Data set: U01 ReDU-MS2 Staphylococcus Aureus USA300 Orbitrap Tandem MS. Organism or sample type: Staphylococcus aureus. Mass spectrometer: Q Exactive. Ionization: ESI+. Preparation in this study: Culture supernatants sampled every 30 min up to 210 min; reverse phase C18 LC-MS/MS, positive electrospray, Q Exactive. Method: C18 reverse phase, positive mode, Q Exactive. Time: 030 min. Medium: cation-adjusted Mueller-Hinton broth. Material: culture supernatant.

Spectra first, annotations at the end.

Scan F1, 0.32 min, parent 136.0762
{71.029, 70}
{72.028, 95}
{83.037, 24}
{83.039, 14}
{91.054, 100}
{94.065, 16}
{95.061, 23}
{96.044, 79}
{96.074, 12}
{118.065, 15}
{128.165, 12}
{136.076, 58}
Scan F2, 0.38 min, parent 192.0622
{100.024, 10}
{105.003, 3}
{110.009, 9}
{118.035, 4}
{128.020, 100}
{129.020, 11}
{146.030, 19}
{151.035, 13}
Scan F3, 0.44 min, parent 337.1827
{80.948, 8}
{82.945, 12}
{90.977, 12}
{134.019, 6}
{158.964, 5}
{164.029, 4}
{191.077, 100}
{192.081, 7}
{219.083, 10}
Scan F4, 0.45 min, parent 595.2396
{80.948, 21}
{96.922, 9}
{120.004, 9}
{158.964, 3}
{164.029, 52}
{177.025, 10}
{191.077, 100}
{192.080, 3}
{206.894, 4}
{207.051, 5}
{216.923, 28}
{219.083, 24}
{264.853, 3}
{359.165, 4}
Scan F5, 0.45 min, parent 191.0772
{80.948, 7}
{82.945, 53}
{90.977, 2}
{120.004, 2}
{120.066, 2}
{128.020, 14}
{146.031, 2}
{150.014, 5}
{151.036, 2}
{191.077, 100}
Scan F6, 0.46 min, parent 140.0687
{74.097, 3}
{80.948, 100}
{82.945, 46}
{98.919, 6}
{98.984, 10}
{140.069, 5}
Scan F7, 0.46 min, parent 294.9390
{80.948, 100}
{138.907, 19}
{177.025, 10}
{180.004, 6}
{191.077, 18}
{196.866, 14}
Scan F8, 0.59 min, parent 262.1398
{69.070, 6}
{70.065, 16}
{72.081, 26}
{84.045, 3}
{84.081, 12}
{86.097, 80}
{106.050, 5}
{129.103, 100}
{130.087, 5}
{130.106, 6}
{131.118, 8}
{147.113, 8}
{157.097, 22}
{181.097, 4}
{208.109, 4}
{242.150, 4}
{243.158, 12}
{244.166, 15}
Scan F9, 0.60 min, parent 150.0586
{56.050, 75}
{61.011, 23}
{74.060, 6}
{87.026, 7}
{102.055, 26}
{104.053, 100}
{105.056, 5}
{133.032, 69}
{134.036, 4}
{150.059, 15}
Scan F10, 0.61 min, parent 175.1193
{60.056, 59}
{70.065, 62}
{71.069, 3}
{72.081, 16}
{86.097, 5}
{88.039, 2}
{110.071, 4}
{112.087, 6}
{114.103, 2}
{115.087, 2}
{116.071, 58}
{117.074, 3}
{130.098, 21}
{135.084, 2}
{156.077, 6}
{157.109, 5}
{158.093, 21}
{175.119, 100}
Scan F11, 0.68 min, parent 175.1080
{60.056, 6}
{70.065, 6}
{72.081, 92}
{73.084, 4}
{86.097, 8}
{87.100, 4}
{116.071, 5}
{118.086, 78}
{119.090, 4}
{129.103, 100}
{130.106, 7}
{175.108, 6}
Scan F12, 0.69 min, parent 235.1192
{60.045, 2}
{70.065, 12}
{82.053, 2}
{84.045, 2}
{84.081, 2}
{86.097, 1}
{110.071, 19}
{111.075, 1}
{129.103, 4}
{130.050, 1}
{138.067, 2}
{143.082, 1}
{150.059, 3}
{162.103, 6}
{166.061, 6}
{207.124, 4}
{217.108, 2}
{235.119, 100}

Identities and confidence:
F1 (136.0762): Ion formula C8H10NO+; adduct and structure open.
Peak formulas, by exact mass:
136.076 = C8H10NO+ precursor
118.065 = C8H8N+
96.044 = C5H6NO+
94.065 = C6H8N+
91.054 = C7H7+
F2 (192.0622): No annotation.
F3 (337.1827): Not annotated.
F4 (595.2396): Unassigned.
F5 (191.0772): Unknown.
F6 (140.0687): Unknown.
F7 (294.9390): No confident match or formula.
F8 (262.1398): Likely formula C10H19N3O5 ([M+H]+, ion C10H20N3O5+).
Peak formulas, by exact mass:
157.097 = C7H13N2O2+
147.113 = C6H15N2O2+
131.118 = C6H15N2O+
130.087 = C6H12NO2+
129.103 = C6H13N2O+
106.050 = C3H8NO3+
86.097 = C5H12N+
84.081 = C5H10N+
72.081 = C4H10N+
70.065 = C4H8N+
69.070 = C5H9+
F9 (150.0586): [M+H]+ of Methionine (C5H11NO2S); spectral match. CSCCC(N)C(=O)O.
Peak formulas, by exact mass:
150.059 = C5H12NO2S+ precursor
133.032 = C5H9O2S+
104.053 = C4H10NS+
102.055 = C4H8NO2+
87.026 = C4H7S+
74.060 = C3H8NO+
61.011 = C2H5S+
56.050 = C3H6N+
F10 (175.1193): Putatively Arginine (C6H14N4O2, [M+H]+): N=C(N)NCCCC(N)C(=O)O.
Peak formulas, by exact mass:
175.119 = C6H15N4O2+ precursor
158.093 = C6H12N3O2+
157.109 = C6H13N4O+
130.098 = C5H12N3O+
116.071 = C5H10NO2+ (*CCCC(N)C(=O)O)
115.087 = C5H11N2O+
114.103 = C5H12N3+
112.087 = C5H10N3+
72.081 = C4H10N+
70.065 = C4H8N+
F11 (175.1080): Level 2: Gly-Val | C7H14N2O3 | [M+H]+ | CC(C)C(NC(=O)CN)C(=O)O.
Peak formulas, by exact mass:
175.108 = C7H15N2O3+ precursor
129.103 = C6H13N2O+
118.086 = C5H12NO2+ (*NC(C(=O)O)C(C)C)
116.071 = C5H10NO2+ (*NC(C(=O)O)C(C)C)
86.097 = C5H12N+
72.081 = C4H10N+ valine immonium
70.065 = C4H8N+
F12 (235.1192): C11H14N4O2, [M+H]+: Cyclo(his-pro) or an isomer (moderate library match). O=C1NC(Cc2cnc[nH]2)C(=O)N2CCCC12.
Peak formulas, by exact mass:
235.119 = C11H15N4O2+ precursor
217.108 = C11H13N4O+
207.124 = C10H15N4O+
166.061 = C7H8N3O2+
162.103 = C9H12N3+
138.067 = C6H8N3O+
110.071 = C5H8N3+
70.065 = C4H8N+
